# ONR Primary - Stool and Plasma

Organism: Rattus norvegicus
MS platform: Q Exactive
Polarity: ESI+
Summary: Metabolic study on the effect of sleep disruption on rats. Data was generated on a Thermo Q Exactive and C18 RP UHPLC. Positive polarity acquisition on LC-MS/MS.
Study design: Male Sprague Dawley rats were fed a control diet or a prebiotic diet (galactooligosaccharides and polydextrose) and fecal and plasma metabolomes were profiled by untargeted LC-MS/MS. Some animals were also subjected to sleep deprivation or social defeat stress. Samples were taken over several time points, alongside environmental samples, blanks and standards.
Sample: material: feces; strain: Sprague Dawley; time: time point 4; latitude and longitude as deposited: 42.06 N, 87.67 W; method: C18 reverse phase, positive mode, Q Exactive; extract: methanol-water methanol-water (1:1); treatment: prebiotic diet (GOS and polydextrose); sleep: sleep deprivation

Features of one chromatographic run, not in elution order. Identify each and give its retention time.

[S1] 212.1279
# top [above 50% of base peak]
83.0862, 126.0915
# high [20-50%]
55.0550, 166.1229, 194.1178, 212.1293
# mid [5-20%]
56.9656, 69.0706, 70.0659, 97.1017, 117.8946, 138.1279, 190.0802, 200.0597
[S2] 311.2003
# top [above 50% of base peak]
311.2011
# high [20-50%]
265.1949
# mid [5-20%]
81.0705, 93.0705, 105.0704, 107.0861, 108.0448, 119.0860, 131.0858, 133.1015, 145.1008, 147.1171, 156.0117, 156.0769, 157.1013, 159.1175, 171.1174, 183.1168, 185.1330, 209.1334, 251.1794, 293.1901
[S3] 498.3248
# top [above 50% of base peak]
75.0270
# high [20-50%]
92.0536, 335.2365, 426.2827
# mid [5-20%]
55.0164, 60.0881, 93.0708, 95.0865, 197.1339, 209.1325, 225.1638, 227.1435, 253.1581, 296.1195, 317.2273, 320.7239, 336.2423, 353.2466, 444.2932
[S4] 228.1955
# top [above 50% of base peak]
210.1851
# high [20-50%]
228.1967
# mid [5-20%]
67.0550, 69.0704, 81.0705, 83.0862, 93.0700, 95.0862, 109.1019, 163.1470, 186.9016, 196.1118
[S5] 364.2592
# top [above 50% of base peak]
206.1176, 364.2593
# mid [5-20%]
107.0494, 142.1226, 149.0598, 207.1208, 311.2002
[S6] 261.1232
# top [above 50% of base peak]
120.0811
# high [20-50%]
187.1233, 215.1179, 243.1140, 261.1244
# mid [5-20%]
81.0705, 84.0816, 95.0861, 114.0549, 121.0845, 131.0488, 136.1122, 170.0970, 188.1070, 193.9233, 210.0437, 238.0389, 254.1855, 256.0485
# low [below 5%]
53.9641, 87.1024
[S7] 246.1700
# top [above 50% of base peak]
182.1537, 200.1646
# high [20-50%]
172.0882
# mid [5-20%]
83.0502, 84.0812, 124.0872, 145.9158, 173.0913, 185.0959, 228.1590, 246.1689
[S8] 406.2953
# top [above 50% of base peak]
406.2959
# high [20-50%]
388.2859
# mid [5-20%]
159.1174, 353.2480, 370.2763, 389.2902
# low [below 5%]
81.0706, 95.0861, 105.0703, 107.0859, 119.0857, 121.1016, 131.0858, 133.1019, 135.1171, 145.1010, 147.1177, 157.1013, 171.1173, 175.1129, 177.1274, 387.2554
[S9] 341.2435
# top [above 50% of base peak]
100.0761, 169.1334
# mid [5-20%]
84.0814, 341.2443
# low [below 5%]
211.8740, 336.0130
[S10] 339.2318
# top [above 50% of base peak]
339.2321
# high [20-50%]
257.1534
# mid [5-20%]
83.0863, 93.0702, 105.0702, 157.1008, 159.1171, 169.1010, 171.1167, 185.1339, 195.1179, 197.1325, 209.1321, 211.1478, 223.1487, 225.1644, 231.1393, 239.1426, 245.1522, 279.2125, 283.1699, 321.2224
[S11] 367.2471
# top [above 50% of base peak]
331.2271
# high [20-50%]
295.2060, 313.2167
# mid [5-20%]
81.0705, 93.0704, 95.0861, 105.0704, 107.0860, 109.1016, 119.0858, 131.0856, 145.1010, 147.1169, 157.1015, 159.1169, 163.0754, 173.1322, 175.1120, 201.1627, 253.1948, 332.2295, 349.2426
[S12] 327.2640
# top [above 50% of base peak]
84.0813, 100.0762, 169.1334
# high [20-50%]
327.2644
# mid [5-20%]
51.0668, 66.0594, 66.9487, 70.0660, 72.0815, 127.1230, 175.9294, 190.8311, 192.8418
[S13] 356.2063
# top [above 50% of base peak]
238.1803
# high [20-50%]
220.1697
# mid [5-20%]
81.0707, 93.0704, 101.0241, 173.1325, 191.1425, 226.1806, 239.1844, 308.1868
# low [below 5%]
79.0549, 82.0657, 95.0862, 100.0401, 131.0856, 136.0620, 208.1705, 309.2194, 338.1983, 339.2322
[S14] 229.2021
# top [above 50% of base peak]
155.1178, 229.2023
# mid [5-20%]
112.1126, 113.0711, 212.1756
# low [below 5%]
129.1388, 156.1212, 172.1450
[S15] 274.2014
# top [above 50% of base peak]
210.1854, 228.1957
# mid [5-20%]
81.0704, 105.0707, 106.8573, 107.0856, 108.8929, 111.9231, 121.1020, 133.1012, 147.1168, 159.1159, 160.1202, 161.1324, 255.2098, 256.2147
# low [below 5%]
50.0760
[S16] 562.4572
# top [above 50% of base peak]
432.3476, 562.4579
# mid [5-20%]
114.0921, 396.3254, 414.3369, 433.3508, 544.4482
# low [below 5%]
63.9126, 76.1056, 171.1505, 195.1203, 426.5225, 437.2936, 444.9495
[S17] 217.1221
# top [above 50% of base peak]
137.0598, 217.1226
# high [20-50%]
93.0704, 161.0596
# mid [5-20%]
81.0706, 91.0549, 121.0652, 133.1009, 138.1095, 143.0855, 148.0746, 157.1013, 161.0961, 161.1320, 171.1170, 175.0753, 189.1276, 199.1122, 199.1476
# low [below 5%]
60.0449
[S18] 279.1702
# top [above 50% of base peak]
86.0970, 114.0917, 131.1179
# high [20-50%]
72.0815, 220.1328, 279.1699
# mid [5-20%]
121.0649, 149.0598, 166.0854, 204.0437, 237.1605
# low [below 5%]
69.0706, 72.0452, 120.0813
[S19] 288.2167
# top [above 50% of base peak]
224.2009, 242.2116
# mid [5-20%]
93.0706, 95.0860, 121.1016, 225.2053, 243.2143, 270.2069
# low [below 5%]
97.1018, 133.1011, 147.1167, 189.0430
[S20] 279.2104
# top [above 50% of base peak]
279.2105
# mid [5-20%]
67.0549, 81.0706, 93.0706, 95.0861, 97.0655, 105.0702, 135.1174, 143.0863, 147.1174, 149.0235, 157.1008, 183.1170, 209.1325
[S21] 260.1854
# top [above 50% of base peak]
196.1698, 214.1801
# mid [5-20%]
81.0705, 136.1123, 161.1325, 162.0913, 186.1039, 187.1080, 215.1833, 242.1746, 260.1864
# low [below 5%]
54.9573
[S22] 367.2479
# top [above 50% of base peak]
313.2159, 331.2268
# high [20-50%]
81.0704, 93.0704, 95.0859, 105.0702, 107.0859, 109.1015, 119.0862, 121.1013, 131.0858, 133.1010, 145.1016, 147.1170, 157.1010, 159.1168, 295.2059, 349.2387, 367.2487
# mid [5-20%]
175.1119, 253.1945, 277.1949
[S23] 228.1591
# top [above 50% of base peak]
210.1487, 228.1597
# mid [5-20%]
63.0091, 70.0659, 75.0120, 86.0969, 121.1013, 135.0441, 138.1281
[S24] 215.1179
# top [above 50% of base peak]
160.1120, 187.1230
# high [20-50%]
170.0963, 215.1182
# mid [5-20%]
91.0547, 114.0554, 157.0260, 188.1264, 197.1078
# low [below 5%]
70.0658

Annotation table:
S1 (212.1279): C11H18NO3+; most likely C11H17NO3 as [M+H]+. No structure assigned. Estimated probability 0.84. tR 3.41 min.
Peaks:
m/z 212.1293 C11H18NO3+ (precursor)
m/z 194.1178 C11H16NO2+
m/z 166.1229 C10H16NO+
m/z 138.1279 C9H16N+
m/z 126.0915 C7H12NO+
m/z 97.1017 C7H13+
m/z 83.0862 C6H11+
m/z 70.0659 C4H8N+
m/z 69.0706 C5H9+
m/z 55.0550 C4H7+
S2 (311.2003): Ion formula C21H27O2+; adduct and structure open. Estimated probability 0.99. tR 3.78 min.
Peaks:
m/z 311.2011 C21H27O2+ (precursor)
m/z 293.1901 C21H25O+
m/z 265.1949 C20H25+
m/z 251.1794 C19H23+
m/z 209.1334 C16H17+
m/z 185.1330 C14H17+
m/z 183.1168 C14H15+
m/z 171.1174 C13H15+
m/z 159.1175 C12H15+
m/z 157.1013 C12H13+
m/z 147.1171 C11H15+
m/z 145.1008 C11H13+
m/z 133.1015 C10H13+
m/z 131.0858 C10H11+
m/z 119.0860 C9H11+
m/z 107.0861 C8H11+
m/z 105.0704 C8H9+
m/z 93.0705 C7H9+
m/z 81.0705 C6H9+
S3 (498.3248): C27H48NO5S+; most likely C27H47NO5S as [M+H]+. No structure assigned. Likely class: Steroids and steroid derivatives. Estimated probability 0.95. tR 4.19 min.
Peaks:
m/z 444.2932 C27H42NO2S+
m/z 426.2827 C27H40NOS+
m/z 335.2365 C24H31O+
m/z 317.2273 C24H29+
m/z 227.1435 C16H19O+
m/z 225.1638 C17H21+
m/z 209.1325 C16H17+
m/z 197.1339 C15H17+
m/z 95.0865 C7H11+
m/z 93.0708 C7H9+
m/z 92.0536 C3H10NS+
m/z 75.0270 C3H7S+
Ranked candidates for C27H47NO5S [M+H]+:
CSCCNC(=O)CCC(C)C1CCC2C3C(O)C(O)C4CC(O)CCC4(C)C3CC(O)C12C (in silico) 0.14
CSCCNC(=O)CCC(C)C1CCC2C3C(O)CC4(O)CC(O)CCC4(C)C3CC(O)C12C (in silico) 0.03
something else 0.83
S4 (228.1955): C13H26NO2+; most likely C13H25NO2 as [M+H]+. No structure assigned. tR 4.18 min.
Peaks:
m/z 228.1967 C13H26NO2+ (precursor)
m/z 210.1851 C13H24NO+
m/z 109.1019 C8H13+
m/z 95.0862 C7H11+
m/z 93.0700 C7H9+
m/z 83.0862 C6H11+
m/z 81.0705 C6H9+
m/z 69.0704 C5H9+
m/z 67.0550 C5H7+
Ranked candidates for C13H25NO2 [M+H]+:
13-aminotridec-8-enoic acid, NCCCCC=CCCCCCCC(=O)O 0.41
something else 0.59
S5 (364.2592): C20H34N3O3+; most likely C20H33N3O3 as [M+H]+. No structure assigned. Estimated probability 0.80. tR 2.52 min.
Peaks:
m/z 364.2593 C20H34N3O3+ (precursor)
m/z 206.1176 C12H16NO2+
m/z 149.0598 C9H9O2+
m/z 142.1226 C8H16NO+
m/z 107.0494 C7H7O+
Ranked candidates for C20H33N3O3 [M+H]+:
CCCC(=O)NCCCCNCCCNC(=O)CCc1ccc(O)cc1 (in silico) 0.17
something else 0.83
S6 (261.1232): C14H17N2O3+; most likely C14H16N2O3 as [M+H]+. No structure assigned. Likely class: Carboxylic acids and derivatives. tR 2.81 min.
Peaks:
m/z 261.1244 C14H17N2O3+ (precursor)
m/z 243.1140 C14H15N2O2+
m/z 215.1179 C13H15N2O+
m/z 188.1070 C12H14NO+
m/z 187.1233 C12H15N2+
m/z 170.0970 C12H12N+
m/z 136.1122 C9H14N+
m/z 131.0488 C9H7O+
m/z 120.0811 C8H10N+
m/z 114.0549 C5H8NO2+
m/z 95.0861 C7H11+
m/z 84.0816 C5H10N+
m/z 81.0705 C6H9+
Ranked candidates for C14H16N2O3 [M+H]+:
cyclo(-L-Phe-D-6-Hyp), O=C1C(Cc2ccccc2)N=C(O)C2(O)CCCN12 0.47
3S-hydroxylcyclo(S-Pro-S-Phe), O=C1NC(Cc2ccccc2)C(=O)N2C(O)CCC12 0.17
cyclo(Phe-4-Hyp), O=C1C(Cc2ccccc2)N=C(O)C2CC(O)CN12 0.09
something else 0.27
S7 (246.1700): Ion formula C12H24NO4+; adduct and structure open. Likely class: Carboxylic acids and derivatives. tR 2.83 min.
Peaks:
m/z 246.1689 C12H24NO4+ (precursor)
m/z 228.1590 C12H22NO3+
m/z 200.1646 C11H22NO2+
m/z 182.1537 C11H20NO+
m/z 84.0812 C5H10N+
m/z 83.0502 C5H7O+
S8 (406.2953): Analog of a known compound (COC(=O)CCC(C)C1CCC2C3CC(=O)C4CC(O)CCC4(C)C3CCC12C); mass difference +0.9952, +N -CH. That gives C24H39NO4 ([M+H]+). The scaffold is a hypothesis. tR 3.84 min.
Peaks:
m/z 406.2959 C24H40NO4+ (precursor)
m/z 388.2859 C24H38NO3+
m/z 370.2763 C24H36NO2+
m/z 177.1274 C12H17O+
m/z 175.1129 C12H15O+
m/z 171.1173 C13H15+
m/z 159.1174 C12H15+
m/z 157.1013 C12H13+
m/z 147.1177 C11H15+
m/z 145.1010 C11H13+
m/z 135.1171 C10H15+
m/z 133.1019 C10H13+
m/z 131.0858 C10H11+
m/z 121.1016 C9H13+
m/z 119.0857 C9H11+
m/z 107.0859 C8H11+
m/z 105.0703 C8H9+
m/z 95.0861 C7H11+
m/z 81.0706 C6H9+
S9 (341.2435): Ion formula C18H33N2O4+; adduct and structure open. tR 2.53 min.
Peaks:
m/z 341.2443 C18H33N2O4+ (precursor)
m/z 169.1334 C9H17N2O+
m/z 100.0761 C5H10NO+
m/z 84.0814 C5H10N+
S10 (339.2318): Ion formula C23H31O2+; adduct and structure open. tR 3.60 min.
Peaks:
m/z 339.2321 C23H31O2+ (precursor)
m/z 321.2224 C23H29O+
m/z 283.1699 C19H23O2+
m/z 257.1534 C17H21O2+
m/z 239.1426 C17H19O+
m/z 231.1393 C15H19O2+
m/z 225.1644 C17H21+
m/z 223.1487 C17H19+
m/z 211.1478 C16H19+
m/z 209.1321 C16H17+
m/z 197.1325 C15H17+
m/z 195.1179 C15H15+
m/z 171.1167 C13H15+
m/z 169.1010 C13H13+
m/z 159.1171 C12H15+
m/z 157.1008 C12H13+
m/z 105.0702 C8H9+
m/z 93.0702 C7H9+
m/z 83.0863 C6H11+
S11 (367.2471): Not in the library, but it fragments like Ciprostene (CCCCCC(O)C=CC1C(O)CC2(C)CC(=CCCCC(=O)O)CC12) offset by +1.9793 = +O -CH2. Formula C21H34O5, [M+H]+. Treat the relationship as a lead only. tR 4.11 min.
Peaks:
m/z 331.2271 C21H31O3+
m/z 313.2167 C21H29O2+
m/z 295.2060 C21H27O+
m/z 175.1120 C12H15O+
m/z 173.1322 C13H17+
m/z 163.0754 C10H11O2+
m/z 159.1169 C12H15+
m/z 157.1015 C12H13+
m/z 147.1169 C11H15+
m/z 145.1010 C11H13+
m/z 131.0856 C10H11+
m/z 119.0858 C9H11+
m/z 109.1016 C8H13+
m/z 107.0860 C8H11+
m/z 105.0704 C8H9+
m/z 95.0861 C7H11+
m/z 93.0704 C7H9+
m/z 81.0705 C6H9+
S12 (327.2640): Ion formula C18H35N2O3+; adduct and structure open. tR 2.55 min.
Peaks:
m/z 327.2644 C18H35N2O3+ (precursor)
m/z 169.1334 C9H17N2O+
m/z 127.1230 C7H15N2+
m/z 100.0762 C5H10NO+
m/z 84.0813 C5H10N+
m/z 72.0815 C4H10N+
m/z 70.0660 C4H8N+
S13 (356.2063): Tentative composition C18H30NO6+. tR 3.64 min.
Peaks:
m/z 308.1868 C17H26NO4+
m/z 238.1803 C14H24NO2+
m/z 226.1806 C13H24NO2+
m/z 220.1697 C14H22NO+
m/z 208.1705 C13H22NO+
m/z 191.1425 C13H19O+
m/z 173.1325 C13H17+
m/z 131.0856 C10H11+
m/z 101.0241 C4H5O3+
m/z 100.0401 C4H6NO2+
m/z 95.0862 C7H11+
m/z 93.0704 C7H9+
m/z 82.0657 C5H8N+
m/z 81.0707 C6H9+
m/z 79.0549 C6H7+
S14 (229.2021): C11H25N4O+; most likely C11H24N4O as [M+H]+. No structure assigned. Estimated probability 0.92. tR 2.49 min.
Peaks:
m/z 229.2023 C11H25N4O+ (precursor)
m/z 212.1756 C11H22N3O+
m/z 172.1450 C8H18N3O+
m/z 155.1178 C8H15N2O+
m/z 129.1388 C7H17N2+
m/z 113.0711 C5H9N2O+
m/z 112.1126 C7H14N+
Ranked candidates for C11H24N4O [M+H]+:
NCCCNCCCCN1CCCNC1=O (in silico) 0.15
N-(3-aminopropyl)-N'-(3-isocyanatopropyl)butane-1,4-diamine, NCCCNCCCCNCCCN=C=O 0.03
something else 0.82
S15 (274.2014): C14H28NO4+; most likely C14H27NO4 as [M+H]+. No structure assigned. tR 3.56 min.
Peaks:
m/z 228.1957 C13H26NO2+
m/z 210.1854 C13H24NO+
m/z 161.1324 C12H17+
m/z 147.1168 C11H15+
m/z 133.1012 C10H13+
m/z 121.1020 C9H13+
m/z 107.0856 C8H11+
m/z 105.0707 C8H9+
m/z 81.0704 C6H9+
Ranked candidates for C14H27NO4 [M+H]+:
2-aminotetradecanedioic acid, NC(CCCCCCCCCCCC(=O)O)C(=O)O 0.28
O=C(O)CCCCCCCCCCCNCC(=O)O (in silico) 0.06
something else 0.66
S16 (562.4572): [M+H]+ of C33H59N3O4: N-acetyl-spermidine-CDCA, CC(=O)NCCCCNCCCNC(=O)CCC(C)C1CCC2C3C(O)CC4CC(O)CCC4(C)C3CCC12C, or an isomer much like it. Likely class: Steroids and steroid derivatives. Estimated probability 0.95. tR 4.07 min.
Peaks:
m/z 562.4579 C33H60N3O4+ (precursor)
m/z 544.4482 C33H58N3O3+
m/z 432.3476 C27H46NO3+
m/z 414.3369 C27H44NO2+
m/z 114.0921 C6H12NO+
Ranked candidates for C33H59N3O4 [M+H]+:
CC(=O)NCCCCNCCCNC(=O)CCC(C)C1CCC2C3CCC4CC(O)CCC4(C)C3CC(O)C12C 0.18
CC(=O)NCCCCNCCCNC(=O)CCC(C)C1CCC2C3CC(O)C4CC(O)CCC4(C)C3CCC12C 0.15
N-acetyl-spermidine-CDCA, CC(=O)NCCCCNCCCNC(=O)CCC(C)C1CCC2C3C(O)CC4CC(O)CCC4(C)C3CCC12C 0.11
something else 0.56
S17 (217.1221): Ion formula C14H17O2+; adduct and structure open. tR 4.05 min.
Peaks:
m/z 217.1226 C14H17O2+ (precursor)
m/z 199.1122 C14H15O+
m/z 189.1276 C13H17O+
m/z 175.0753 C11H11O2+
m/z 171.1170 C13H15+
m/z 161.1320 C12H17+
m/z 161.0961 C11H13O+
m/z 161.0596 C10H9O2+
m/z 157.1013 C12H13+
m/z 143.0855 C11H11+
m/z 137.0598 C8H9O2+
m/z 133.1009 C10H13+
m/z 121.0652 C8H9O+
m/z 93.0704 C7H9+
m/z 91.0549 C7H7+
m/z 81.0706 C6H9+
S18 (279.1702): C15H23N2O3+; most likely C15H22N2O3 as [M+H]+. No structure assigned. Likely class: Phenols. Estimated probability 0.98. tR 2.55 min.
Peaks:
m/z 279.1699 C15H23N2O3+ (precursor)
m/z 237.1605 C13H21N2O2+
m/z 220.1328 C13H18NO2+
m/z 149.0598 C9H9O2+
m/z 131.1179 C6H15N2O+
m/z 121.0649 C8H9O+
m/z 120.0813 C8H10N+
m/z 114.0917 C6H12NO+
m/z 86.0970 C5H12N+
m/z 72.0815 C4H10N+
m/z 72.0452 C3H6NO+
m/z 69.0706 C5H9+
Ranked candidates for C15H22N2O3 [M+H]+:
CC(=O)NCCCCNC(=O)CCc1ccccc1O (in silico) 0.13
CC(=O)NCCCCNC(=O)CCc1ccc(O)cc1 (in silico) 0.03
something else 0.84
S19 (288.2167): Ion formula C15H30NO4+; adduct and structure open. Likely class: Carboxylic acids and derivatives. Estimated probability 1.00. tR 3.88 min.
Peaks:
m/z 270.2069 C15H28NO3+
m/z 242.2116 C14H28NO2+
m/z 224.2009 C14H26NO+
m/z 147.1167 C11H15+
m/z 133.1011 C10H13+
m/z 121.1016 C9H13+
m/z 97.1018 C7H13+
m/z 95.0860 C7H11+
m/z 93.0706 C7H9+
S20 (279.2104): Ion formula C21H27+; adduct and structure open. Likely class: Steroids and steroid derivatives. Estimated probability 1.00. tR 3.67 min.
Peaks:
m/z 279.2105 C21H27+ (precursor)
m/z 209.1325 C16H17+
m/z 183.1170 C14H15+
m/z 157.1008 C12H13+
m/z 147.1174 C11H15+
m/z 143.0863 C11H11+
m/z 135.1174 C10H15+
m/z 105.0702 C8H9+
m/z 95.0861 C7H11+
m/z 93.0706 C7H9+
m/z 81.0706 C6H9+
m/z 67.0549 C5H7+
S21 (260.1854): Ion formula C13H26NO4+; adduct and structure open. Likely class: Carboxylic acids and derivatives. tR 3.21 min.
Peaks:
m/z 260.1864 C13H26NO4+ (precursor)
m/z 242.1746 C13H24NO3+
m/z 214.1801 C12H24NO2+
m/z 196.1698 C12H22NO+
m/z 162.0913 C10H12NO+
m/z 161.1325 C12H17+
m/z 136.1123 C9H14N+
m/z 81.0705 C6H9+
S22 (367.2479): C21H35O5+; most likely C21H34O5 as [M+H]+. No structure assigned. Likely class: Steroids and steroid derivatives. tR 2.80 min.
Peaks:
m/z 367.2487 C21H35O5+ (precursor)
m/z 349.2387 C21H33O4+
m/z 331.2268 C21H31O3+
m/z 313.2159 C21H29O2+
m/z 295.2059 C21H27O+
m/z 277.1949 C21H25+
m/z 175.1119 C12H15O+
m/z 159.1168 C12H15+
m/z 157.1010 C12H13+
m/z 147.1170 C11H15+
m/z 145.1016 C11H13+
m/z 133.1010 C10H13+
m/z 131.0858 C10H11+
m/z 121.1013 C9H13+
m/z 119.0862 C9H11+
m/z 109.1015 C8H13+
m/z 107.0859 C8H11+
m/z 105.0702 C8H9+
m/z 95.0859 C7H11+
m/z 93.0704 C7H9+
m/z 81.0704 C6H9+
Ranked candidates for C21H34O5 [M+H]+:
Cortolone, CC12CCC(O)CC1CCC1C2C(=O)CC2(C)C1CCC2(O)C(O)CO 0.19
CC12CC(=O)C3C(CCC4C(O)C(O)CCC43C)C1CCC2C(O)CO (in silico) 0.03
something else 0.78
S23 (228.1591): Ion formula C12H22NO3+; adduct and structure open. Estimated probability 0.99. tR 3.06 min.
Peaks:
m/z 228.1597 C12H22NO3+ (precursor)
m/z 210.1487 C12H20NO2+
m/z 138.1281 C9H16N+
m/z 121.1013 C9H13+
m/z 86.0969 C5H12N+
m/z 70.0659 C4H8N+
S24 (215.1179): Ion formula C13H15N2O+; adduct and structure open. tR 2.80 min.
Peaks:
m/z 215.1182 C13H15N2O+ (precursor)
m/z 197.1078 C13H13N2+
m/z 187.1230 C12H15N2+
m/z 170.0963 C12H12N+
m/z 160.1120 C11H14N+
m/z 91.0547 C7H7+
m/z 70.0658 C4H8N+
